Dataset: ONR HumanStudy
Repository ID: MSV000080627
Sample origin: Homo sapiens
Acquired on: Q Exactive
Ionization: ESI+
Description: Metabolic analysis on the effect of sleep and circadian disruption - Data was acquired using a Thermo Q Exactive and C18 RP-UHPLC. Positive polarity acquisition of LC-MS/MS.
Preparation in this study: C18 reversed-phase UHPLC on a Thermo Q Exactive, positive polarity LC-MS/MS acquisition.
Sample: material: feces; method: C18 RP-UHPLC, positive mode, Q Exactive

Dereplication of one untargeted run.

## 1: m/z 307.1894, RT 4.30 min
strong (>30%): 205.1224 [C13H17O2+] 289.1787 [C18H25O3+] 307.1930 [C18H27O4+ precursor]
medium (5-30%): 107.0855 [C8H11+] 163.0753 [C10H11O2+] 95.0856 [C7H11+] 85.0649 [C5H9O+] 99.0440 [C5H7O2+] 291.1992 57.0703 [C4H9+] 99.0805 [C6H11O+] 81.0700 [C6H9+] 93.0699 [C7H9+] 123.0805 109.1012 [C8H13+] 135.0804 191.1063 [C12H15O2+] 109.0647 [C7H9O+] 71.0858 [C5H11+] 149.0979 121.1014 163.1117 [C11H15O+] 119.0869 [C9H11+] 220.9069 206.1262 125.0960 97.0647 [C6H9O+] 290.1833 133.1014 [C10H13+] 193.1226 [C12H17O2+] 67.0545 [C5H7+] 95.0491 [C6H7O+] 127.1134 71.0499 [C4H7O+] 79.0548 [C6H7+] 111.0815 [C7H11O+]
Annotation: The ion is C18H27O4+. Estimated probability 1.00.

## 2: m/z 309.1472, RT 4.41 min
strong (>30%): 309.1469 [C20H21O3+ precursor] 162.0674 137.0598 [C8H9O2+] 107.0491 [C7H7O+] 133.0648 [C9H9O+] 235.0750 [C16H11O2+] 161.0596 [C10H9O2+]
medium (5-30%): 147.0441 [C9H7O2+] 185.0961 [C13H13O+] 147.0804 [C10H11O+] 267.1007 [C17H15O3+] 163.0745 [C10H11O2+] 277.1212 [C19H17O2+] 255.1011 [C16H15O3+] 105.0699 [C8H9+] 229.0858 [C14H13O3+] 131.0493 [C9H7O+] 157.0646 [C11H9O+] 249.1269 [C18H17O+] 93.0698 [C7H9+] 91.0541 [C7H7+] 131.0857 [C10H11+] 207.0807 [C15H11O+] 291.1938 117.0699 [C9H9+] 107.0855 [C8H11+] 236.0829 201.0942 81.0699 [C6H9+] 149.0599 [C9H9O2+] 175.0756 [C11H11O2+] 171.0807 [C12H11O+] 157.1033 119.0857 [C9H11+] 95.0854 [C7H11+] 269.1350
Annotation: The ion is C20H21O3+. Estimated probability 0.98.

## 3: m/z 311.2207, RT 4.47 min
strong (>30%): 275.1996 [C18H27O2+] 209.1173 125.0961 293.2151 107.0867 [C8H11+] 237.1117 85.0648 [C5H9O+] 93.0698 [C7H9+] 81.0700 [C6H9+] 57.0703 [C4H9+] 97.1011 [C7H13+] 95.0854 [C7H11+] 67.0545 [C5H7+] 163.1115 [C11H15O+] 121.1012 99.0440 [C5H7O2+] 55.0547 [C4H7+] 83.0856 [C6H11+] 109.1011 [C8H13+] 123.0804 149.0963 189.1147 71.0858 [C5H11+] 133.1012 [C10H13+] 119.0857 [C9H11+]
medium (5-30%): 276.2079 99.0804 [C6H11O+] 95.0491 [C6H7O+] 83.0492 [C5H7O+] 105.0698 [C8H9+] 69.0701 [C5H9+] 147.1170 [C11H15+] 111.0805 [C7H11O+] 137.0963 [C9H13O+] 151.1119 [C10H15O+] 79.0543 [C6H7+]
Annotation: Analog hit: FA 18:2;O | [M+H]+ | delta +13.9793 | +O -H2. Formula C18H30O4, [M+H]+. The formula is firmer than the structure.

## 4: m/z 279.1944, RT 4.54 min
strong (>30%): 109.0648 [C7H9O+] 95.0854 [C7H11+] 81.0700 [C6H9+] 127.1119 [C8H15O+] 204.0437 149.0235 107.0855 [C8H11+] 109.1010 [C8H13+] 57.0704 [C4H9+] 93.0697 [C7H9+] 175.1119 [C12H15O+] 69.0702 [C5H9+] 105.0701 [C8H9+] 121.1013 125.0963 125.0600 [C7H9O2+] 99.0803 [C6H11O+] 237.1521 111.0816 [C7H11O+] 155.1088 67.0546 [C5H7+] 135.1169 [C10H15+] 214.9261
medium (5-30%): 213.9228 123.1169 [C9H15+] 133.1014 [C10H13+] 71.0858 [C5H11+] 147.1172 [C11H15+] 261.1880 119.0870 149.0981 163.1140 156.0134 71.0500 [C4H7O+] 133.0661 [C9H9O+] 215.9241
Annotation: The ion is C17H27O3+. Estimated probability 0.99.

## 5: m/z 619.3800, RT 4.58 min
strong (>30%): 227.1275 [C12H19O4+] 125.0962 189.1122 [C9H17O4+] 97.1011 [C7H13+] 107.0855 [C8H11+] 245.1377 [C12H21O5+] 133.1014 [C10H13+] 619.3875 83.0856 [C6H11+]
medium (5-30%): 415.2318 81.0699 [C6H9+] 123.0806 153.0909 [C9H13O2+] 59.0495 [C3H7O+] 151.1119 [C10H15O+] 99.0440 [C5H7O2+] 109.1012 [C8H13+] 67.0545 [C5H7+] 55.0546 [C4H7+] 95.0854 [C7H11+] 93.0700 [C7H9+] 71.0494 [C4H7O+] 397.2207 135.0809 171.1038 111.0804 [C7H11O+] 228.1312 95.0493 [C6H7O+] 209.0793 [C11H13O4+] 83.0492 [C5H7O+] 85.0656 [C5H9O+] 79.0550 [C6H7+] 213.1151 447.3562 [C27H47N2O3+] 215.1309 109.0660 [C7H9O+]
Annotation: The ion is C30H55N2O11+. This ion alone may not settle the call. Estimated probability 0.93.

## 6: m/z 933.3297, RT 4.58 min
strong (>30%): 137.0598 [C8H9O2+] 177.0571 159.0437 [C10H7O2+]
medium (5-30%): 145.0301 93.0705 [C7H9+] 83.0498 [C5H7O+] 199.0390 [C12H7O3+] 95.0864 [C7H11+] 81.0341 [C5H5O+] 105.0702 [C8H9+] 91.0548 [C7H7+] 131.0866 [C10H11+] 67.0548 [C5H7+] 125.0966 933.3347 [C50H54NaO16+ precursor] 81.0702 [C6H9+] 216.0409 175.0379 489.2565 178.0598 502.4487 149.0981 95.0497 [C6H7O+] 117.0713 [C9H9+] 563.2250 123.0445 [C7H7O2+] 161.0975 [C11H13O+] 149.0616 136.8990 171.1197 251.2077 385.8639 114.1543 96.9303
Annotation: Ion C50H54NaO16+, likely [M+Na]+ of C50H54O16; structure open. This ion alone may not settle the call. Estimated probability 0.91.

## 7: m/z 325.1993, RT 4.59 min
strong (>30%): 151.0753 [C9H11O2+] 179.1068 [C11H15O2+] 325.1979 [C18H29O5+ precursor] 123.0803 95.0855 [C7H11+] 81.0699 [C6H9+] 109.1012 [C8H13+] 107.0854 [C8H11+] 173.1192 93.0699 [C7H9+] 137.0963 [C9H13O+] 289.1799 71.0857 125.0964 155.1069 [C9H15O2+] 98.9843 149.0960 193.1228 109.0661 [C7H9O+] 111.0803 [C7H11O+] 99.0804 83.0856 [C6H11+] 97.1011 [C7H13+] 67.0545 [C5H7+] 137.0599 [C8H9O2+] 121.1012 83.0500 [C5H7O+] 99.0449 [C5H7O2+] 165.0931 133.1030
medium (5-30%): 119.0870 [C9H11+] 291.1980 97.0657 [C6H9O+] 153.0932 85.0656 [C5H9O+] 95.0498 [C6H7O+]
Annotation: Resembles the [M+H-H2O]+ spectrum of FA 18:3;O2 (m/z 293.2111); the precursor differs by +O2. That gives C18H29O5+. The link is tentative.

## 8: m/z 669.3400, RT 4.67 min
strong (>30%): 125.0963 227.1276 [C12H19O4+] 107.0855 [C8H11+] 669.3412 [C32H54NaO13+ precursor] 93.0697 [C7H9+] 123.0820 95.0864 [C7H11+] 99.0449 [C5H7O2+] 109.0659 [C7H9O+] 83.0863 [C6H11+] 189.1146 153.0930 95.0499 [C6H7O+] 109.1022 [C8H13+] 167.1084 59.0499 [C3H7O+] 183.1039 149.0979
medium (5-30%): 147.1186 143.1083 83.0500 [C5H7O+] 81.0706 [C6H9+] 133.1030 119.0868 [C9H11+] 135.0820 67.0550 [C5H7+] 121.1024 97.1020 [C7H13+] 151.0773 125.0608 [C7H9O2+] 447.3541 137.0976 139.0764 [C8H11O2+] 165.0925 105.0704 [C8H9+] 151.1127 [C10H15O+]
Annotation: Ion C32H54NaO13+, likely [M+Na]+ of C32H54O13; structure open. This ion alone may not settle the call. Estimated probability 0.92.

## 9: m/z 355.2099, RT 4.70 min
strong (>30%): 355.2092 [C19H31O6+ precursor] 95.0854 [C7H11+]
medium (5-30%): 107.0867 [C8H11+] 111.0805 [C7H11O+] 125.0960 121.1011 81.0699 [C6H9+] 93.0699 [C7H9+] 109.1023 [C8H13+] 99.0804 [C6H11O+] 83.0863 [C6H11+] 167.1071 [C10H15O2+] 97.1011 [C7H13+] 71.0857 [C5H11+] 123.0803 133.1028 99.0451 [C5H7O2+] 119.0869 [C9H11+] 109.0658 [C7H9O+] 67.0550 [C5H7+] 151.1137 147.1186 55.0550 [C4H7+] 163.1135 95.0499 [C6H7O+] 69.0707 [C5H9+] 149.0977 85.0653 [C5H9O+] 139.1133 135.0820 97.0655 [C6H9O+] 153.0931 165.0928 161.0975 [C11H13O+] 137.0975 [C9H13O+] 57.0706 [C4H9+]
Annotation: Ion C19H31O6+, likely [M+H]+ of C19H30O6; structure open. Estimated probability 0.82.

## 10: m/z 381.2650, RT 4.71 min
strong (>30%): 381.2630 [C22H37O5+ precursor]
medium (5-30%): 95.0855 [C7H11+] 99.0440 [C5H7O2+] 107.0856 [C8H11+] 125.0962 109.0649 [C7H9O+] 81.0699 [C6H9+] 109.1012 [C8H13+] 123.0807 133.1012 [C10H13+] 155.1068 [C9H15O2+] 119.0855 [C9H11+] 93.0698 [C7H9+] 121.1012 99.0804 [C6H11O+] 95.0490 [C6H7O+] 71.0494 [C4H7O+] 85.0648 [C5H9O+] 147.1171 [C11H15+] 167.1091 151.1139 127.1121 [C8H15O+] 135.0805 149.0965 71.0858 [C5H11+] 163.1141 193.1251 110.0724 165.0930 137.0977 97.0658 [C6H9O+] 153.0930 67.0551 [C5H7+] 69.0708 [C5H9+] 141.0929 83.0864 [C6H11+]
Annotation: Ion formula probably C22H37O5+. Estimated probability 0.64.

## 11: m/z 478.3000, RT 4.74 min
strong (>30%): 125.0962 245.1379 [C12H21O5+] 227.1275 [C12H19O4+] 189.1121 [C9H17O4+] 273.1690 [C14H25O5+] 97.1011 [C7H13+] 443.2639 [C23H39O8+] 217.1430 [C11H21O4+] 107.0855 [C8H11+]
medium (5-30%): 135.0805 153.0910 [C9H13O2+] 93.0698 [C7H9+] 171.1036 83.0856 [C6H11+] 444.2677 246.1418 228.1309 99.0439 [C5H7O2+] 95.0857 [C7H11+] 81.0699 [C6H9+] 109.1011 [C8H13+] 67.0545 [C5H7+] 85.0648 [C5H9O+] 149.0961 121.1011 447.3459 109.0648 [C7H9O+] 111.0804 [C7H11O+] 126.0995 123.0804 163.1119 [C11H15O+] 143.1064 [C8H15O2+] 55.0551 [C4H7+] 69.0337 [C4H5O+] 127.1117 [C8H15O+] 133.1014 [C10H13+]
Annotation: Ion C23H44NO9+, likely [M+NH4]+ of C23H40O9; structure open. Estimated probability 0.96.
Possible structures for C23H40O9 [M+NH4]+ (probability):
CCOC(=O)CCCCCCCC(=O)OCC(O)COC(=O)CCCCCCCC(=O)O (in silico) (0.08)
CCOC(=O)CCCCCCCC(=O)OCC(CO)OC(=O)CCCCCCCC(=O)O (in silico) (0.06)
CCOC(=O)CCCCCCCC(=O)OC(CO)COC(=O)CCCCCCCC(=O)O (in silico) (0.03)
not listed (0.83)

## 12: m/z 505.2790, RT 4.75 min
strong (>30%): 317.1717
medium (5-30%): 125.0962 318.1751 107.0855 [C8H11+] 93.0698 [C7H9+] 95.0854 [C7H11+] 81.0700 [C6H9+] 109.1013 [C8H13+] 149.0979 227.1274 127.1119 [C8H15O+] 123.0805 121.1013 109.0649 [C7H9O+] 163.1119 [C11H15O+] 99.0440 [C5H7O2+] 153.0929 135.1168 [C10H15+] 83.0491 [C5H7O+] 59.0495 [C3H7O+] 97.1012 [C7H13+] 97.0648 [C6H9O+] 119.0869 [C9H11+] 95.0489 [C6H7O+] 165.0912 [C10H13O2+] 155.1087 133.1010 [C10H13+] 85.0649 [C5H9O+] 159.1188 147.1170 [C11H15+] 71.0494 [C4H7O+] 99.0804 [C6H11O+] 135.0804 111.0805 [C7H11O+] 143.1068 [C8H15O2+] 67.0550 [C5H7+]
Annotation: Ion C26H42NaO8+, likely [M+Na]+ of C26H42O8; structure open. Estimated probability 0.94.

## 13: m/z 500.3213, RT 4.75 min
strong (>30%): 195.1015 [C11H15O3+] 183.1017 [C10H15O3+] 125.0962 295.1891 [C17H27O4+] 167.1065 [C10H15O2+] 99.0439 [C5H7O2+] 153.0909 [C9H13O2+] 107.0855 [C8H11+] 277.1792 [C17H25O3+] 151.1117 [C10H15O+] 149.0961 93.0698 [C7H9+] 95.0854 [C7H11+] 133.1013 [C10H13+] 109.1012 [C8H13+] 123.0806 111.0805 [C7H11O+] 81.0700 [C6H9+] 165.0908 [C10H13O2+] 109.0647 [C7H9O+]
medium (5-30%): 119.0856 [C9H11+] 121.1010 137.0960 [C9H13O+] 145.1014 [C11H13+] 85.0648 [C5H9O+] 135.0804 209.1175 [C12H17O3+] 83.0493 [C5H7O+] 71.0493 [C4H7O+] 97.0647 [C6H9O+] 213.1121 [C11H17O4+] 125.0595 [C7H9O2+] 95.0490 [C6H7O+] 139.0754 [C8H11O2+] 127.0756 [C7H11O2+] 83.0856 [C6H11+]
Annotation: Ion C26H46NO8+, likely [M+NH4]+ of C26H42O8; structure open. Estimated probability 0.94.

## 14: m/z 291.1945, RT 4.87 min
strong (>30%): 151.1116 [C10H15O+] 99.0804 [C6H11O+] 71.0858 [C5H11+] 85.0648 95.0490 [C6H7O+] 81.0700 [C6H9+] 95.0854 [C7H11+] 149.0981 93.0698 [C7H9+] 109.1011 [C8H13+] 57.0703 [C4H9+] 275.2044 119.0855 [C9H11+] 123.0806 107.0867 [C8H11+] 163.1118 [C11H15O+] 121.1012 273.1889
medium (5-30%): 137.0962 [C9H13O+] 109.0648 [C7H9O+] 133.1028 193.1224 67.0546 [C5H7+] 97.0650 [C6H9O+] 105.0710 [C8H9+] 107.0494 [C7H7O+] 131.0856 [C10H11+] 175.1143 91.0551 [C7H7+] 69.0707 [C5H9+] 147.1187 187.1144 177.1300 145.1032 125.0977 127.1133
Annotation: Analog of FA 18:3;O; mass difference -4.0313, -H4. Likely C18H26O3, observed as [M+H]+. Treat the relationship as a lead only.

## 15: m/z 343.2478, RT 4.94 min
strong (>30%): 97.1010 [C7H13+] 125.0961 57.0703 [C4H9+] 109.1011 [C8H13+] 83.0855 [C6H11+] 95.0854 [C7H11+] 81.0699 [C6H9+] 127.1117 [C8H15O+] 107.0854 [C8H11+] 67.0545 [C5H7+] 343.2479 [C19H35O5+ precursor] 55.0546 [C4H7+] 79.0543 [C6H7+] 69.0700 [C5H9+]
medium (5-30%): 149.0597 [C9H9O2+] 93.0698 [C7H9+] 133.1012 [C10H13+] 203.1276 [C10H19O4+] 121.1013 153.0911 [C9H13O2+] 111.0804 [C7H11O+] 95.0157 119.0855 [C9H11+] 151.1116 [C10H15O+] 143.1068 [C8H15O2+] 99.0802 [C6H11O+] 71.0856 [C5H11+] 135.1170 [C10H15+] 59.0495 [C3H7O+] 155.1069 [C9H15O2+] 105.0336 [C7H5O+] 141.0910 [C8H13O2+] 123.1168 [C9H15+] 173.1194 71.0499 [C4H7O+] 85.0646 [C5H9O+]
Annotation: The ion is C19H35O5+. Estimated probability 1.00.

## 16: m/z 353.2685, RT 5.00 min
strong (>30%): 261.2206 [C18H29O+] 81.0699 [C6H9+] 95.0854 [C7H11+] 243.2102 [C18H27+] 93.0698 [C7H9+] 67.0545 [C5H7+] 121.1012 107.0854 [C8H11+] 135.1169 [C10H15+] 149.1324 [C11H17+] 109.1012 [C8H13+]
medium (5-30%): 163.1479 [C12H19+] 79.0543 [C6H7+] 173.1325 [C13H17+] 131.0856 [C10H11+] 262.2240 145.1012 [C11H13+] 161.1324 [C12H17+] 123.1168 [C9H15+] 159.1166 [C12H15+] 147.1169 [C11H15+] 133.1012 [C10H13+] 187.1480 [C14H19+] 119.0855 [C9H11+] 105.0699 [C8H9+] 69.0701 [C5H9+] 99.0803 [C6H11O+] 137.1325 [C10H17+] 91.0540 [C7H7+] 83.0855 [C6H11+] 177.1637 [C13H21+] 244.2138 71.0857 [C5H11+] 85.0648 [C5H9O+] 57.0703 [C4H9+] 233.2263 [C17H29+]
Annotation: Ion C21H37O4+, likely [M+H]+ of C21H36O4; structure open. Estimated probability 0.92.

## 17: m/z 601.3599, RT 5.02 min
strong (>30%): 227.1274 [C12H19O4+] 125.0961 189.1122 [C9H17O4+] 97.1011 [C7H13+] 107.0854 [C8H11+] 83.0855 [C6H11+]
medium (5-30%): 81.0699 [C6H9+] 95.0854 [C7H11+] 93.0697 [C7H9+] 59.0495 [C3H7O+] 413.2538 [C22H37O7+] 67.0545 [C5H7+] 133.1011 [C10H13+] 109.1011 [C8H13+] 397.2212 [C21H33O7+] 153.0910 [C9H13O2+] 55.0546 [C4H7+] 123.0805 89.0597 [C4H9O2+] 111.0804 [C7H11O+] 415.2322 [C21H35O8+] 99.0439 [C5H7O2+] 123.1167 [C9H15+] 143.1066 [C8H15O2+] 135.0820 213.1115 [C11H17O4+] 85.0649 [C5H9O+] 97.0646 [C6H9O+] 109.0647 [C7H9O+] 95.0490 [C6H7O+] 151.1118 [C10H15O+] 447.3470 [C28H47O4+] 83.0491 [C5H7O+] 149.0979 163.1114 [C11H15O+] 121.1012
Annotation: The ion is C31H53O11+. This ion alone may not settle the call. Estimated probability 0.94.

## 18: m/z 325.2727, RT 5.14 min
strong (>30%): 95.0854 [C7H11+] 81.0699 [C6H9+] 109.1011 [C8H13+] 307.2613 [C20H35O2+] 83.0855 [C6H11+] 121.1011 69.0701 [C5H9+] 67.0544 [C5H7+] 71.0857 [C5H11+] 93.0697 [C7H9+] 107.0855 [C8H11+] 57.0703 [C4H9+] 97.1011 [C7H13+] 95.0157 99.0803 135.1168 [C10H15+]
medium (5-30%): 125.0962 147.1167 [C11H15+] 123.1170 [C9H15+] 133.1012 [C10H13+] 289.2564 119.0869 [C9H11+] 55.0547 [C4H7+] 85.0647 [C5H9O+] 307.1909 111.0806 [C7H11O+] 97.0647 [C6H9O+] 71.0493 161.1346 123.0803 79.0542 [C6H7+] 223.0786 149.0960 95.0489 105.0699 [C8H9+] 85.1011 [C6H13+]
Annotation: Level 3: related to the [M+H-H2O]+ ion of 8-hydroxy-8-(3-octyloxiran-2-yl)octanoic acid, CCCCCCCCC1OC1C(O)CCCCCCC(=O)O, with +C2H4 (+28.0313 Da). Ion formula C20H37O3+. Reads as C2H4 more (chain two carbons longer, or two methyls). The scaffold is a hypothesis.
